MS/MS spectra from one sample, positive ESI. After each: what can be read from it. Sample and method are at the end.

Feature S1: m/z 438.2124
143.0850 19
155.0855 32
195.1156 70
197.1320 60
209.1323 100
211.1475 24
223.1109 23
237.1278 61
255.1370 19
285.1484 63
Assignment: C22H32NO8+; most likely C22H28O8 as [M+NH4]+. No structure assigned. (p = 0.93). RT 111 s.
Peak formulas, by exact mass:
  285.1484: C18H21O3+ (loss of C4H11NO5)
  255.1370: C17H19O2+ (loss of C5H13NO6)
  237.1278: C17H17O+
  223.1109: C16H15O+
  211.1475: C16H19+
  209.1323: C16H17+
  197.1320: C15H17+
  195.1156: C15H15+
  155.0855: C12H11+
  143.0850: C11H11+

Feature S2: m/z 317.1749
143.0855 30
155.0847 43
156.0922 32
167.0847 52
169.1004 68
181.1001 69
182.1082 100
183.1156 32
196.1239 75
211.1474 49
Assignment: The ion is C19H25O4+. (p = 0.99). RT 116 s.
Peak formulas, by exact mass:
  211.1474: C16H19+ (loss of C3H6O4)
  196.1239: C15H16+•
  183.1156: C14H15+ (loss of C5H10O4)
  182.1082: C14H14+•
  181.1001: C14H13+ (loss of C5H12O4)
  169.1004: C13H13+ (loss of C6H12O4)
  167.0847: C13H11+ (loss of C6H14O4)
  156.0922: C12H12+•
  155.0847: C12H11+ (loss of C7H14O4)
  143.0855: C11H11+ (loss of C8H14O4)

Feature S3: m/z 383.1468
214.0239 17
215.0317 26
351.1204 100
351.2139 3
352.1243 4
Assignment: C20H24NaO6+; most likely C20H24O6 as [M+Na]+. No structure assigned. (p = 0.97). RT 126 s.
Peak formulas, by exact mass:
  351.1204: C19H20NaO5+ (loss of CH4O)
  215.0317: C10H8NaO4+ (loss of C10H16O2)
  214.0239: C10H7NaO4+•

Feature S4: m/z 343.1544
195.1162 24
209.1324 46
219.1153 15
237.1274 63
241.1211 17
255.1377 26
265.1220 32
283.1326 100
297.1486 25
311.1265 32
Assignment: The ion is C20H23O5+. (p = 1.00). RT 138 s.
Peak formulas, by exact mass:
  311.1265: C19H19O4+ (loss of CH4O)
  297.1486: C19H21O3+ (loss of CH2O2)
  283.1326: C18H19O3+ (loss of C2H4O2)
  265.1220: C18H17O2+ (loss of C2H6O3)
  255.1377: C17H19O2+ (loss of C3H4O3)
  241.1211: C16H17O2+ (loss of C4H6O3)
  237.1274: C17H17O+ (loss of C3H6O4)
  219.1153: C17H15+ (loss of C3H8O5)
  209.1324: C16H17+ (loss of C4H6O5)
  195.1162: C15H15+ (loss of C5H8O5)

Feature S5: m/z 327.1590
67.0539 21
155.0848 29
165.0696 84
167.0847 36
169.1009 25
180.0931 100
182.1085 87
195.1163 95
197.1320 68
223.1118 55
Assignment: Best ion formula, uncertain: C20H23O4+. Another ion of the same compound would help confirm this. (p = 0.72). RT 147 s.
Peak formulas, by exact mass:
  223.1118: C16H15O+ (loss of C4H8O3)
  197.1320: C15H17+ (loss of C5H6O4)
  195.1163: C15H15+ (loss of C5H8O4)
  182.1085: C14H14+•
  180.0931: C14H12+•
  169.1009: C13H13+ (loss of C7H10O4)
  167.0847: C13H11+ (loss of C7H12O4)
  165.0696: C13H9+ (loss of C7H14O4)
  155.0848: C12H11+ (loss of C8H12O4)
  67.0539: C5H7+

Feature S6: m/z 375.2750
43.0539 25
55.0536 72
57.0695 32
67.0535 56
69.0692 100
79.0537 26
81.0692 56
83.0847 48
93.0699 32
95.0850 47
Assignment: C20H39O6+; most likely C20H38O6 as [M+H]+. No structure assigned. (p = 0.93). RT 175 s.
Peak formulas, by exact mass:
  95.0850: C7H11+
  93.0699: C7H9+
  83.0847: C6H11+
  81.0692: C6H9+
  79.0537: C6H7+
  69.0692: C5H9+
  67.0535: C5H7+
  57.0695: C4H9+
  55.0536: C4H7+
  43.0539: C3H7+

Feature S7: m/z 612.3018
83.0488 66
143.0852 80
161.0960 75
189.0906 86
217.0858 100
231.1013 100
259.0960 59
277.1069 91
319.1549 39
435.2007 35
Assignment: C30H46NO12+; most likely C30H42O12 as [M+NH4]+. No structure assigned. (p = 0.96). RT 179 s.
Peak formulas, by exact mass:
  435.2007: C23H31O8+ (loss of C7H15NO4)
  319.1549: C18H23O5+
  277.1069: C15H17O5+
  259.0960: C15H15O4+
  231.1013: C14H15O3+
  217.0858: C13H13O3+
  189.0906: C12H13O2+
  161.0960: C11H13O+
  143.0852: C11H11+
  83.0488: C5H7O+
Structure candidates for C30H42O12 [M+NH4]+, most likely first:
  CC=C(C)C(=O)OC1C(C)=C2C(C1OC(=O)CCC)C(C)(OC(C)=O)CC(OC(=O)CCC)C1(O)C2OC(=O)C1(C)O: 0.43
  something else: 0.57

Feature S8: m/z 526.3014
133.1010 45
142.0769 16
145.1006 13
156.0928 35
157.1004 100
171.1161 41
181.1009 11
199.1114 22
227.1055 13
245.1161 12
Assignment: C27H44NO9+; most likely C27H40O9 as [M+NH4]+. No structure assigned. (p = 0.95). RT 182 s.
Peak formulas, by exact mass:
  245.1161: C15H17O3+
  227.1055: C15H15O2+
  199.1114: C14H15O+
  181.1009: C14H13+
  171.1161: C13H15+
  157.1004: C12H13+
  156.0928: C12H12+•
  145.1006: C11H13+
  142.0769: C11H10+•
  133.1010: C10H13+

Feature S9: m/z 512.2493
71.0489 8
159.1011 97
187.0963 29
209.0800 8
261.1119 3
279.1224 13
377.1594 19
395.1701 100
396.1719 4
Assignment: C25H38NO10+; most likely C25H34O10 as [M+NH4]+. No structure assigned. Class: Benzodioxoles. (p = 0.97). RT 184 s.
Peak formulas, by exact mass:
  395.1701: C20H27O8+ (loss of C5H11NO2)
  377.1594: C20H25O7+ (loss of C5H13NO3)
  279.1224: C15H19O5+
  209.0800: C11H13O4+
  187.0963: C9H15O4+
  159.1011: C8H15O3+
  71.0489: C4H7O+
Structure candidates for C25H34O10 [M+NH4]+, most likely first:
  CC=C(C)C(=O)OC(c1cc(OC)c2c(c1)OCO2)C(C)OC(=O)C(C)(O)C(C)OC(=O)CCC: 0.14
  something else: 0.86

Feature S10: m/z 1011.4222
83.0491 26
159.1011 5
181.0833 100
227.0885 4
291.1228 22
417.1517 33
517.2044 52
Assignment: The ion is C50H68NaO20+. (p = 0.95). RT 186 s.
Peak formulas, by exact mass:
  291.1228: C16H19O5+
  181.0833: C8H14NaO3+
  159.1011: C8H15O3+
  83.0491: C5H7O+

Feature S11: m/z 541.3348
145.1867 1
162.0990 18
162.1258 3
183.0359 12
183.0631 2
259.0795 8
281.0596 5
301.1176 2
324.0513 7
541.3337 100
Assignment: Not annotated. RT 190 s.

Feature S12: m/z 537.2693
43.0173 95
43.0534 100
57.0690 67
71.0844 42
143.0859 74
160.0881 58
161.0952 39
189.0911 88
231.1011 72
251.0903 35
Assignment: The ion is C28H41O10+. (p = 0.93). RT 231 s.
Peak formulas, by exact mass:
  251.0903: C13H15O5+
  231.1011: C14H15O3+
  189.0911: C12H13O2+
  161.0952: C11H13O+
  160.0881: C11H12O+•
  143.0859: C11H11+
  71.0844: C5H11+
  57.0690: C4H9+
  43.0534: C3H7+
  43.0173: C2H3O+

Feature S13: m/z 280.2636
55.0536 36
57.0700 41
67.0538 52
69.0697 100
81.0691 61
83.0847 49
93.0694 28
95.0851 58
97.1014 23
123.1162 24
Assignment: The ion is C18H34NO+. (p = 1.00). RT 233 s.
Peak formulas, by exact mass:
  123.1162: C9H15+ (loss of C9H19NO)
  97.1014: C7H13+ (loss of C11H21NO)
  95.0851: C7H11+ (loss of C11H23NO)
  93.0694: C7H9+ (loss of C11H25NO)
  83.0847: C6H11+ (loss of C12H23NO)
  81.0691: C6H9+ (loss of C12H25NO)
  69.0697: C5H9+
  67.0538: C5H7+
  57.0700: C4H9+
  55.0536: C4H7+

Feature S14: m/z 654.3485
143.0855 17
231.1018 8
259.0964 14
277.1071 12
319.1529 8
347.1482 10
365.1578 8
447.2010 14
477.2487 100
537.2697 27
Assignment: C33H52NO12+; most likely C33H48O12 as [M+NH4]+. No structure assigned. Class: Carboxylic acids and derivatives. (p = 0.94). RT 235 s.
Peak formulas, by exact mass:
  537.2697: C28H41O10+ (loss of C5H11NO2)
  477.2487: C26H37O8+ (loss of C7H15NO4)
  447.2010: C24H31O8+
  365.1578: C19H25O7+
  347.1482: C19H23O6+
  319.1529: C18H23O5+
  277.1071: C15H17O5+
  259.0964: C15H15O4+
  231.1018: C14H15O3+
  143.0855: C11H11+
Structure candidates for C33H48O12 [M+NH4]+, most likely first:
  CC=C(C)C(=O)OC1C(C)=C2C(C1OC(=O)CCCCCC)C(C)(OC(C)=O)CC(OC(=O)CCC)C1(O)C2OC(=O)C1(C)O (in silico): 0.13
  CC=C(C)C(=O)OC1C(C)=C2C(C1OC(=O)CCCCCCC)C(C)(OC(C)=O)CC(OC(=O)CC)C1(O)C2OC(=O)C1(C)O: 0.07
  CC=C(C)C(=O)OC1C(C)=C2C(C1OC(=O)CCCCC)C(C)(OC(C)=O)CC(OC(=O)CCC)C1(O)C2OC2OCOC21C: 0.04
  something else: 0.76

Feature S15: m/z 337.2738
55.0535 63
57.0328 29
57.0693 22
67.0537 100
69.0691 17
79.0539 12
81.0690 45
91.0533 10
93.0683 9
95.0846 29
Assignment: The ion is C21H37O3+. (p = 1.00). RT 238 s.
Peak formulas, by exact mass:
  95.0846: C7H11+
  91.0533: C7H7+
  81.0690: C6H9+
  79.0539: C6H7+
  69.0691: C5H9+
  67.0537: C5H7+
  57.0693: C4H9+
  57.0328: C3H5O+
  55.0535: C4H7+

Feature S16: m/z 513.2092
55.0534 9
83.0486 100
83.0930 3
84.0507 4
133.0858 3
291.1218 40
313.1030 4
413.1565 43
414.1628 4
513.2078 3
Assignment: C26H34NaO9+; most likely C26H34O9 as [M+Na]+. No structure assigned. Class: Benzodioxoles. (p = 0.95). RT 249 s.
Peak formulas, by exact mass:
  513.2078: C26H34NaO9+ precursor
  291.1218: C16H19O5+
  83.0486: C5H7O+
  55.0534: C4H7+

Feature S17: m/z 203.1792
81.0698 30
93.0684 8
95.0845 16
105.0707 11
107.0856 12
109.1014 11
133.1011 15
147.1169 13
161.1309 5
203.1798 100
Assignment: The ion is C15H23+. (p = 1.00). RT 275 s.
Peak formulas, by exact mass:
  203.1798: C15H23+ precursor
  147.1169: C11H15+ (loss of C4H8)
  133.1011: C10H13+ (loss of C5H10)
  109.1014: C8H13+ (loss of C7H10)
  107.0856: C8H11+ (loss of C7H12)
  95.0845: C7H11+ (loss of C8H12)
  81.0698: C6H9+ (loss of C9H14)

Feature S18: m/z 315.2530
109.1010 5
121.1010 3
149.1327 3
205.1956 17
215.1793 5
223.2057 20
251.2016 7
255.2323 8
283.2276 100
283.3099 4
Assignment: C18H35O4+; most likely C18H34O4 as [M+H]+. No structure assigned. Class: Fatty Acyls. (p = 1.00). RT 291 s.
Peak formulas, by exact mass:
  283.2276: C17H31O3+ (loss of CH4O)
  255.2323: C16H31O2+ (loss of C2H4O2)
  223.2057: C15H27O+ (loss of C3H8O3)
  215.1793: C16H23+ (loss of C2H12O4)
  205.1956: C15H25+ (loss of C3H10O4)
  109.1010: C8H13+
Structure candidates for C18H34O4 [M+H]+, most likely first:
  Dimethyl hexadecanedioate, COC(=O)CCCCCCCCCCCCCCC(=O)OC: 0.48
  something else: 0.52

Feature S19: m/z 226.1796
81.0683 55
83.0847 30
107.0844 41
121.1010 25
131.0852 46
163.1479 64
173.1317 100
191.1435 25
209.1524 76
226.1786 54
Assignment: The ion is C13H24NO2+. (p = 0.99). RT 305 s.
Peak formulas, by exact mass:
  226.1786: C13H24NO2+ precursor
  209.1524: C13H21O2+ (loss of NH3)
  191.1435: C13H19O+ (loss of H2O + NH3)
  173.1317: C13H17+ (loss of 2 H2O + NH3)
  163.1479: C12H19+ (loss of CH5NO2)
  131.0852: C10H11+ (loss of C3H13NO2)
  121.1010: C9H13+ (loss of C4H11NO2)
  107.0844: C8H11+ (loss of C5H13NO2)
  83.0847: C6H11+ (loss of C7H13NO2)

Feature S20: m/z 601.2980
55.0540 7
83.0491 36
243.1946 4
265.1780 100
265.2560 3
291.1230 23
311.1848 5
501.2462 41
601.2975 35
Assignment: C31H46NaO10+; most likely C31H46O10 as [M+Na]+. No structure assigned. (p = 0.92). RT 308 s.
Peak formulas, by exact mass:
  601.2975: C31H46NaO10+ precursor
  311.1848: C17H27O5+
  291.1230: C16H19O5+
  243.1946: C14H27O3+
  83.0491: C5H7O+
  55.0540: C4H7+
Structure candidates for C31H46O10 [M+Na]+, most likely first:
  CC=C(C)C(=O)OC(c1cc(OC)c2c(c1)OCO2)C(C)OC(=O)C(C)(O)C(C)OC(=O)CCCCCCCCC (in silico): 0.22
  something else: 0.78

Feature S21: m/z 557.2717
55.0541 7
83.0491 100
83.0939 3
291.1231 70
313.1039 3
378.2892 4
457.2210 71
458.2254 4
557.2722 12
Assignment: C29H42NaO9+; most likely C29H42O9 as [M+Na]+. No structure assigned. (p = 0.94). RT 312 s.
Peak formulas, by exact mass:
  557.2722: C29H42NaO9+ precursor
  291.1231: C16H19O5+
  83.0491: C5H7O+
  55.0541: C4H7+

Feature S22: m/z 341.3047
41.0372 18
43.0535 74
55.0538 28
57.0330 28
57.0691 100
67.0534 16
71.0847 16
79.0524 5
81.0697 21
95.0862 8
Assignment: The ion is C21H41O3+. (p = 1.00). RT 320 s.
Peak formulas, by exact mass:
  95.0862: C7H11+
  81.0697: C6H9+
  71.0847: C5H11+
  67.0534: C5H7+
  57.0691: C4H9+
  57.0330: C3H5O+
  55.0538: C4H7+
  43.0535: C3H7+

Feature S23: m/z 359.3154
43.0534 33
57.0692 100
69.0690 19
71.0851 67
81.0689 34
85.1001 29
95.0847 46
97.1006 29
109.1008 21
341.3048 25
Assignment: C21H43O4+; most likely C21H42O4 as [M+H]+. No structure assigned. (p = 0.96). RT 320 s.
Peak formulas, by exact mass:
  341.3048: C21H41O3+ (loss of H2O)
  109.1008: C8H13+
  97.1006: C7H13+
  95.0847: C7H11+
  85.1001: C6H13+
  81.0689: C6H9+
  71.0851: C5H11+
  69.0690: C5H9+
  57.0692: C4H9+
  43.0534: C3H7+

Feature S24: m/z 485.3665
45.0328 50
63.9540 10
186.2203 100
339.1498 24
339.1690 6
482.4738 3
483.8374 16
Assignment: Not annotated. RT 328 s.

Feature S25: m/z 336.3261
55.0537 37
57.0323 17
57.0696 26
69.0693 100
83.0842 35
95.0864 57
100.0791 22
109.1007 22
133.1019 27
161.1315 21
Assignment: The ion is C22H42NO+. (p = 1.00). RT 330 s.
Peak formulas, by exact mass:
  161.1315: C12H17+ (loss of C10H25NO)
  133.1019: C10H13+
  109.1007: C8H13+
  69.0693: C5H9+
  57.0696: C4H9+
  55.0537: C4H7+

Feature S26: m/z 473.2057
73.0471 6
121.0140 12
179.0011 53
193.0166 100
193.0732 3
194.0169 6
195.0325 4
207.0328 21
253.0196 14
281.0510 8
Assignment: Not annotated. RT 331 s.

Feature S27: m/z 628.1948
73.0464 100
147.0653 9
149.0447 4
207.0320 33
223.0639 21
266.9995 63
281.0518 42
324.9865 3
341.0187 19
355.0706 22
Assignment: Unassigned. RT 358 s.

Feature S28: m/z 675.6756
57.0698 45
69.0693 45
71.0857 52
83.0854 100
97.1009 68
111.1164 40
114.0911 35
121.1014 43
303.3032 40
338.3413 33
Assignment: The ion is C44H87N2O2+. (p = 1.00). RT 362 s.
Peak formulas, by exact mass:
  338.3413: C22H44NO+
  303.3032: C22H39+
  121.1014: C9H13+
  114.0911: C6H12NO+
  111.1164: C8H15+
  97.1009: C7H13+
  83.0854: C6H11+
  71.0857: C5H11+
  69.0693: C5H9+
  57.0698: C4H9+

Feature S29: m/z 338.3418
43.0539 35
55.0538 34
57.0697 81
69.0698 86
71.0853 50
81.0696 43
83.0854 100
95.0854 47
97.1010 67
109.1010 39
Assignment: The ion is C22H44NO+. Class: Fatty Acyls. (p = 1.00). RT 363 s.
Peak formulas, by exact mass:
  109.1010: C8H13+
  97.1010: C7H13+
  95.0854: C7H11+
  83.0854: C6H11+
  81.0696: C6H9+
  71.0853: C5H11+
  69.0698: C5H9+
  57.0697: C4H9+
  55.0538: C4H7+
  43.0539: C3H7+

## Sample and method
Sample origin: Thapsia garganica
Preparation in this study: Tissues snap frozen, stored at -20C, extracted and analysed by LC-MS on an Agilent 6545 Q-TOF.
Study: Thapsia Chemical Defense
Keywords: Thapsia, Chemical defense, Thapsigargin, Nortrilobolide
